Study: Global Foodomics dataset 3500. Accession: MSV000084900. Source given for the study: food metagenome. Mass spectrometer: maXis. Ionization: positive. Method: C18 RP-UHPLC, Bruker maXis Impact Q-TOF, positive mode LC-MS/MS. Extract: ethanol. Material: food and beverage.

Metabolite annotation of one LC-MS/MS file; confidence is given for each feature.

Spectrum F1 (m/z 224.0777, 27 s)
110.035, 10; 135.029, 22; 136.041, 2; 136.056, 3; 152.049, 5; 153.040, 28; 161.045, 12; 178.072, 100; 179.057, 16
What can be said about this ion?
Ion C8H10N5O3+, likely [M+H]+ of C8H9N5O3; structure open. Estimated probability 1.00.
Structure candidates for C8H9N5O3 [M+H]+, most likely first: 0.47 2-[(6-oxo-1,7-dihydropurin-2-yl)amino]propanoic acid, CC(Nc1nc2nc[nH]c2c(=O)[nH]1)C(=O)O; 0.08 N2-Carboxyethyl-guanine, O=C(O)CCNc1nc2nc[nH]c2c(=O)[nH]1; 0.45 something else
Peak formulas, by exact mass: m/z 110.035 C4H4N3O+; m/z 135.029 C5H3N4O+; m/z 153.040 C5H5N4O2+; m/z 161.045 C7H5N4O+; m/z 178.072 C7H8N5O+

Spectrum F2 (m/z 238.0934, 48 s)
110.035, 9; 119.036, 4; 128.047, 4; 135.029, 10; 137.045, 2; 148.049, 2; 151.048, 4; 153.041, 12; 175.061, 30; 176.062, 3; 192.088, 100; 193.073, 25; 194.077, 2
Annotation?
Level 3: related to the [M+H]+ ion of N2-Carboxyethyl-guanine, O=C(O)CCNc1nc2[nH]cnc2c(=O)[nH]1, with +CH2 (+14.0157 Da). (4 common, 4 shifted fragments) Likely C9H11N5O3, observed as [M+H]+. The formula is firmer than the structure.
Peak formulas, by exact mass: m/z 110.035 C4H4N3O+; m/z 135.029 C5H3N4O+; m/z 153.041 C5H5N4O2+; m/z 192.088 C8H10N5O+

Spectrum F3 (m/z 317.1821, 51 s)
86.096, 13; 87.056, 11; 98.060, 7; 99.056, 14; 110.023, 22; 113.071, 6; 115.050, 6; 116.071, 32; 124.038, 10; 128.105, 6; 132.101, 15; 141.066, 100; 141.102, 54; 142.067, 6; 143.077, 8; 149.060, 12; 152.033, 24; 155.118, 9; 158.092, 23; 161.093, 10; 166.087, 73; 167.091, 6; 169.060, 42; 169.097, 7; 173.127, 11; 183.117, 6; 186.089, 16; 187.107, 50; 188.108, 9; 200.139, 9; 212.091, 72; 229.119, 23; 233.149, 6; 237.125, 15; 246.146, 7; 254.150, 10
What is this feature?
Ion C13H25N4O5+, likely [M+H]+ of C13H24N4O5; structure open. Estimated probability 0.91.
Structure candidates for C13H24N4O5 [M+H]+, most likely first: 0.10 Ala-Asn-Ile, CCC(C)C(NC(=O)C(CC(N)=O)NC(=O)C(C)N)C(=O)O; 0.04 Ala-Asn-Leu, CC(C)CC(NC(=O)C(CC(N)=O)NC(=O)C(C)N)C(=O)O; 0.86 something else
Peak formulas, by exact mass: m/z 86.096 C5H12N+; m/z 87.056 C3H7N2O+; m/z 98.060 C5H8NO+; m/z 99.056 C4H7N2O+; m/z 110.023 C5H4NO2+; m/z 113.071 C5H9N2O+; m/z 115.050 C4H7N2O2+; m/z 116.071 C5H10NO2+; m/z 132.101 C6H14NO2+; m/z 141.066 C6H9N2O2+; m/z 141.102 C7H13N2O+; m/z 149.060 C9H9O2+; m/z 152.033 C7H6NO3+; m/z 155.118 C8H15N2O+; m/z 158.092 C6H12N3O2+; m/z 161.093 C6H13N2O3+; m/z 166.087 C9H12NO2+; m/z 169.060 C7H9N2O3+; m/z 169.097 C8H13N2O2+; m/z 187.107 C8H15N2O3+; m/z 200.139 C9H18N3O2+; m/z 212.091 C10H14NO4+; m/z 233.149 C10H21N2O4+; m/z 254.150 C12H20N3O3+

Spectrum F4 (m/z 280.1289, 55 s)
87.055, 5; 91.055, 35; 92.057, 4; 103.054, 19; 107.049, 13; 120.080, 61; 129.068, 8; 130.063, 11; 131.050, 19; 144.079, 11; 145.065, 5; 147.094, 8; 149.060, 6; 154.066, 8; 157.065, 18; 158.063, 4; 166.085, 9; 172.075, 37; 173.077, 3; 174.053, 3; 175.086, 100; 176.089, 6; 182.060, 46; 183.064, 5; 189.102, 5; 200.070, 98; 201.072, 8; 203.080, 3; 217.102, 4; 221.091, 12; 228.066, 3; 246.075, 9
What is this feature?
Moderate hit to asparaginyl-phenylalanine, NC(=O)CC(N)C(=O)NC(Cc1ccccc1)C(=O)O; C13H17N3O4 as [M+H]+. The formula is firmer than the structure.
Peak formulas, by exact mass: m/z 87.055 C3H7N2O+; m/z 91.055 C7H7+; m/z 103.054 C8H7+; m/z 107.049 C7H7O+; m/z 120.080 C8H10N+; m/z 131.050 C9H7O+; m/z 149.060 C9H9O2+; m/z 166.085 C9H12NO2+; m/z 172.075 C11H10NO+; m/z 175.086 C10H11N2O+; m/z 182.060 C12H8NO+; m/z 189.102 C11H13N2O+; m/z 200.070 C12H10NO2+; m/z 203.080 C11H11N2O2+; m/z 221.091 C11H13N2O3+

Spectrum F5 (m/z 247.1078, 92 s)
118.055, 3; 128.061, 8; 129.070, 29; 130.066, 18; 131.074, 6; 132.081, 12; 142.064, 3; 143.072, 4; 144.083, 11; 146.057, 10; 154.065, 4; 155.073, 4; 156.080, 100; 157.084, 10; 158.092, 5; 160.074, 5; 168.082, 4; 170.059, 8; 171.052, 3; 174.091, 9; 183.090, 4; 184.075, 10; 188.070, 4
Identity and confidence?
Ion C13H15N2O3+, likely [M+H]+ of C13H14N2O3; structure open. Estimated probability 0.99.
Structure candidates for C13H14N2O3 [M+H]+, most likely first: 0.38 O=C(O)C1Cc2c([nH]c3ccccc23)C(CO)N1; 0.04 3-(2-acetyl-1H-indol-3-yl)-2-aminopropanoic acid, CC(=O)c1[nH]c2ccccc2c1CC(N)C(=O)O; 0.03 3-(3-acetylindol-3-yl)-2-aminopropanoic acid, CC(=O)C1(CC(N)C(=O)O)C=Nc2ccccc21; 0.55 something else
Peak formulas, by exact mass: m/z 129.070 C10H9+; m/z 130.066 C9H8N+; m/z 132.081 C9H10N+; m/z 154.065 C11H8N+; m/z 156.080 C11H10N+; m/z 160.074 C10H10NO+; m/z 170.059 C11H8NO+; m/z 174.091 C11H12NO+; m/z 184.075 C12H10NO+; m/z 188.070 C11H10NO2+

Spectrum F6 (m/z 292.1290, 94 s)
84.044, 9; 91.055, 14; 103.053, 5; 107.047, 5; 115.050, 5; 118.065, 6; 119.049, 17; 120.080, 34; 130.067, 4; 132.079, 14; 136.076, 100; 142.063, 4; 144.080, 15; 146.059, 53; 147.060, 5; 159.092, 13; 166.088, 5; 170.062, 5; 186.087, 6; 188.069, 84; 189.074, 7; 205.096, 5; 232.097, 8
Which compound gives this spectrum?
Ion formula C14H18N3O4+; adduct and structure open. Estimated probability 0.99.
Structure candidates for C14H17N3O4 [M+H]+, most likely first: 0.30 NC(CO)C(=O)NC(Cc1c[nH]c2ccccc12)C(=O)O; 0.03 Trp-Ser, NC(Cc1c[nH]c2ccccc12)C(=O)NC(CO)C(=O)O; 0.67 something else
Peak formulas, by exact mass: m/z 84.044 C4H6NO+; m/z 103.053 C8H7+; m/z 115.050 C4H7N2O2+; m/z 118.065 C8H8N+; m/z 119.049 C8H7O+; m/z 120.080 C8H10N+; m/z 136.076 C8H10NO+; m/z 144.080 C10H10N+; m/z 146.059 C9H8NO+; m/z 186.087 C7H12N3O3+; m/z 188.069 C11H10NO2+; m/z 205.096 C11H13N2O2+

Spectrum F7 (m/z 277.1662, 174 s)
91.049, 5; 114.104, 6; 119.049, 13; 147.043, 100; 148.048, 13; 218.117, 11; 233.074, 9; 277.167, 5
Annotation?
Neutral formula C14H20N4O2 ([M+H]+); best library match Coumaroyl agmatine, SMILES NC(N)=NCCCCNC(=O)C=Cc1ccc(O)cc1.
Peak formulas, by exact mass: m/z 119.049 C8H7O+ from *C=Cc1ccc(O)cc1; m/z 147.043 C9H7O2+ coumaroyl acylium; m/z 218.117 C13H16NO2+ from *CCCCNC(=O)C=Cc1ccc(O)cc1; m/z 277.167 C14H21N4O2+ precursor

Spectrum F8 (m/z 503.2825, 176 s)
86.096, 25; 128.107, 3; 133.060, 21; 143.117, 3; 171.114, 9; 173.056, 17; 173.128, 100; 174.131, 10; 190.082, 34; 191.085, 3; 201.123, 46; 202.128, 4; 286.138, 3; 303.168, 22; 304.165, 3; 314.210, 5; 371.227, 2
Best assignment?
Ion C21H39N6O8+, likely [M+H]+ of C21H38N6O8; structure open. Estimated probability 0.94.
Peak formulas, by exact mass: m/z 86.096 C5H12N+; m/z 133.060 C4H9N2O3+; m/z 173.128 C8H17N2O2+; m/z 190.082 C6H12N3O4+; m/z 201.123 C9H17N2O3+

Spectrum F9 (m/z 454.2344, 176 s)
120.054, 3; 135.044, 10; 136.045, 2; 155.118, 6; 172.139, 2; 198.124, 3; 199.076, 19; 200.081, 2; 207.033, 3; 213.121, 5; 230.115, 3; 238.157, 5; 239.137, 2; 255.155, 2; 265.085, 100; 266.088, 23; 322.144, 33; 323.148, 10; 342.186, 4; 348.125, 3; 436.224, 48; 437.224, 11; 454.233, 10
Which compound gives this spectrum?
Ion formula C25H32N3O5+; adduct and structure open. Estimated probability 0.92.
Peak formulas, by exact mass: m/z 135.044 C8H7O2+; m/z 155.118 C8H15N2O+; m/z 199.076 C13H11O2+; m/z 265.085 C17H13O3+; m/z 322.144 C20H20NO3+; m/z 342.186 C24H24NO+; m/z 454.233 C25H32N3O5+ precursor

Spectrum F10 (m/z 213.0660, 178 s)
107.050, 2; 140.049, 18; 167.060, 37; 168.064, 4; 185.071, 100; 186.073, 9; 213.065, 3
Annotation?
Ion C12H9N2O2+, likely [M+H]+ of C12H8N2O2; structure open. Estimated probability 1.00.
Structure candidates for C12H8N2O2 [M+H]+, most likely first: 0.24 9H-pyrido[3,4-b]indole-3-carboxylic acid, O=C(O)c1cc2c(cn1)[nH]c1ccccc12; 0.05 1,6-Phenazinediol, O=c1cccc2[nH]c3c(O)cccc3nc1-2; 0.71 something else
Peak formulas, by exact mass: m/z 140.049 C10H6N+; m/z 167.060 C11H7N2+; m/z 185.071 C11H9N2O+; m/z 213.065 C12H9N2O2+ precursor

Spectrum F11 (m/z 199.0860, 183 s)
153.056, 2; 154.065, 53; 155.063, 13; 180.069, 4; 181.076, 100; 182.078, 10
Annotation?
Ion C12H11N2O+, likely [M+H]+ of C12H10N2O; structure open. Estimated probability 0.99.
Structure candidates for C12H10N2O [M+H]+, most likely first: 0.19 OCc1nccc2c1[nH]c1ccccc12; 0.12 9H-pyrido[3,4-b]indol-3-ylmethanol, OCc1cc2c(cn1)[nH]c1ccccc12; 0.69 something else
Peak formulas, by exact mass: m/z 154.065 C11H8N+; m/z 181.076 C12H9N2+

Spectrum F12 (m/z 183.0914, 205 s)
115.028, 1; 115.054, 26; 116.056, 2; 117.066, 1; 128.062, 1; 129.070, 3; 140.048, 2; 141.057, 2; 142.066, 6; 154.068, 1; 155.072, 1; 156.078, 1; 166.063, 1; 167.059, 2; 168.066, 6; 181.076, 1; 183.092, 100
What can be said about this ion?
C12H10N2, seen as [M+H]+; assigned to Harman, Cc1nccc2c1[nH]c1ccccc12. Likely class: Harmala alkaloids. Estimated probability 0.92.
Structure candidates for C12H10N2 [M+H]+, most likely first: 0.92 Harman, Cc1nccc2c1[nH]c1ccccc12; 0.08 something else
Peak formulas, by exact mass: m/z 115.054 C9H7+; m/z 129.070 C10H9+; m/z 142.066 C10H8N+; m/z 183.092 C12H11N2+ precursor

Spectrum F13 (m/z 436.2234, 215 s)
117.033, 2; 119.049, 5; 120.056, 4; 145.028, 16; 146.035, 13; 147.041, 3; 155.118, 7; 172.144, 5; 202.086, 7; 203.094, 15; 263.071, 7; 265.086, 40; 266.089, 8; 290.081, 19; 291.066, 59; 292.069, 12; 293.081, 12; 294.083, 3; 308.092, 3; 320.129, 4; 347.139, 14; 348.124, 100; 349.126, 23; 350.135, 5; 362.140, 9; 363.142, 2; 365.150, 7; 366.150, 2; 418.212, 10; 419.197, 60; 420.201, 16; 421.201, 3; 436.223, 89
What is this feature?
Ion C25H30N3O4+, likely [M+H]+ of C25H29N3O4; structure open. Estimated probability 0.98.
Structure candidates for C25H29N3O4 [M+H]+, most likely first: 0.28 Cadabicine, O=C1C=Cc2ccc(O)c(c2)Oc2ccc(cc2)C=CC(=O)NCCCNCCCCN1; 0.08 O=C1C=Cc2ccc(cc2)Oc2cc(ccc2O)C=CC(=O)NCCCNCCCCN1 (in silico); 0.64 something else
Peak formulas, by exact mass: m/z 119.049 C8H7O+; m/z 145.028 C9H5O2+; m/z 146.035 C7H4N3O+; m/z 155.118 C8H15N2O+; m/z 172.144 C8H18N3O+; m/z 202.086 C12H12NO2+; m/z 203.094 C12H13NO2+•; m/z 263.071 C17H11O3+; m/z 265.086 C17H13O3+; m/z 290.081 C18H12NO3+; m/z 291.066 C18H11O4+; m/z 293.081 C18H13O4+; m/z 347.139 C21H19N2O3+; m/z 348.124 C21H18NO4+; m/z 365.150 C21H21N2O4+; m/z 418.212 C25H28N3O3+; m/z 419.197 C25H27N2O4+; m/z 436.223 C25H30N3O4+ precursor

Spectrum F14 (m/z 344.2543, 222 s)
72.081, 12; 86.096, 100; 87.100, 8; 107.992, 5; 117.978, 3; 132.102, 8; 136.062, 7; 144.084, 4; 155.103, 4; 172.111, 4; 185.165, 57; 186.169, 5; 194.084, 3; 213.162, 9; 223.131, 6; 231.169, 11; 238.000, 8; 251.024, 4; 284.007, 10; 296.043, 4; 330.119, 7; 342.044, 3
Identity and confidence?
Ion C17H34N3O4+, likely [M+H]+ of C17H33N3O4; structure open. Estimated probability 0.96.
Peak formulas, by exact mass: m/z 72.081 C4H10N+; m/z 86.096 C5H12N+; m/z 132.102 C6H14NO2+; m/z 185.165 C10H21N2O+; m/z 231.169 C11H23N2O3+

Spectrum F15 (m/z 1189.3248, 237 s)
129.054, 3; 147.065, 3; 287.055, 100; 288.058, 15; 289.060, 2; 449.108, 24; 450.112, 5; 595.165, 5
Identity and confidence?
Ion formula C54H61O30+; adduct and structure open. Likely class: Flavonoids. Estimated probability 0.99.
Structure candidates for C27H30O15 [2M+H]+, most likely first: 0.18 kaempferol-3-O-rutinoside, CC1OC(OCC2OC(Oc3c(-c4ccc(O)cc4)oc4cc(O)cc(O)c4c3=O)C(O)C(O)C2O)C(O)C(O)C1O; 0.05 Kaempferol-7-O-neohesperidoside, CC1OC(OC2C(Oc3c(-c4ccc(O)cc4)oc4cc(O)cc(O)c4c3=O)OC(CO)C(O)C2O)C(O)C(O)C1O; 0.04 kaempferol 3-O-rhamnoside-7-O-glucoside, CC1OC(Oc2c(-c3ccc(O)cc3)oc3cc(OC4OC(CO)C(O)C(O)C4O)cc(O)c3c2=O)C(O)C(O)C1O; 0.04 Kaempferol 7-O-rutinoside, CC1OC(OCC2OC(Oc3cc(O)c4c(=O)c(O)c(-c5ccc(O)cc5)oc4c3)C(O)C(O)C2O)C(O)C(O)C1O; 0.03 Kaempferol-3-O-glucoside-3''-rhamnoside, CC1OC(OC2C(O)C(CO)OC(Oc3c(-c4ccc(O)cc4)oc4cc(O)cc(O)c4c3=O)C2O)C(O)C(O)C1O; 0.66 something else
Peak formulas, by exact mass: m/z 287.055 C15H11O6+; m/z 449.108 C21H21O11+

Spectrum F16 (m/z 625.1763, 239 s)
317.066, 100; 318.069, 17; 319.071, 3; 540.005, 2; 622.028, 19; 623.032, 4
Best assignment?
isorhamnetin-3-O-rutinoside, C28H32O16, [M+H]+, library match (level 2). SMILES O=c1c(OC2OC(COC3OC(C)C(O)C(O)C3O)C(O)C(O)C2O)c(-c2ccc(O)c(OC)c2)oc2cc(O)cc(O)c12 Could also be Isorhamnetin 3-O-neohesperidoside (COc1cc(-c2oc3cc(O)cc(O)c3c(=O)c2OC2OC(CO)C(O)C(O)C2OC2OC(C)C(O)C(O)C2O)ccc1O).
Peak formulas, by exact mass: m/z 317.066 C16H13O7+

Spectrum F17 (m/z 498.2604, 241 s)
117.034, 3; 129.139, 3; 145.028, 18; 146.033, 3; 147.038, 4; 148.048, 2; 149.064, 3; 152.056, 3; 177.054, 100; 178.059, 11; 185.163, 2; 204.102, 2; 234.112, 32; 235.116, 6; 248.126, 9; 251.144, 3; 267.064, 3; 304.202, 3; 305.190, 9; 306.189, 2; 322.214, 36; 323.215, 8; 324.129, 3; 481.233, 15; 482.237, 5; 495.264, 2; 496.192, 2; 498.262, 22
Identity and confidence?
Ion formula C27H36N3O6+; adduct and structure open. Likely class: Phenols. Estimated probability 1.00.
Peak formulas, by exact mass: m/z 145.028 C9H5O2+; m/z 177.054 C10H9O3+; m/z 234.112 C13H16NO3+; m/z 305.190 C22H25O+; m/z 322.214 C19H30O4+•; m/z 481.233 C27H33N2O6+; m/z 498.262 C27H36N3O6+ precursor

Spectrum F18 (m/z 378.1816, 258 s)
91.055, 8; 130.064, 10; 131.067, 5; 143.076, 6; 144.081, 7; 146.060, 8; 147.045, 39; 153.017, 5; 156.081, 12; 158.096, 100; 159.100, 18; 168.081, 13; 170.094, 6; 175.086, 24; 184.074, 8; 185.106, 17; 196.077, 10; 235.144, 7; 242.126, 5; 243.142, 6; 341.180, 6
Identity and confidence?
Ion C22H24N3O3+, likely [M+H]+ of C22H23N3O3; structure open. Estimated probability 0.96.
Structure candidates for C22H23N3O3 [M+H]+, most likely first: 0.18 CC1NC(C(=O)NC(Cc2ccccc2)C(=O)O)Cc2c1[nH]c1ccccc21 (in silico); 0.82 something else
Peak formulas, by exact mass: m/z 91.055 C7H7+; m/z 130.064 C9H8N+; m/z 144.081 C10H10N+; m/z 146.060 C9H8NO+; m/z 156.081 C11H10N+; m/z 158.096 C11H12N+; m/z 168.081 C12H10N+; m/z 175.086 C10H11N2O+; m/z 185.106 C12H13N2+; m/z 235.144 C13H19N2O2+
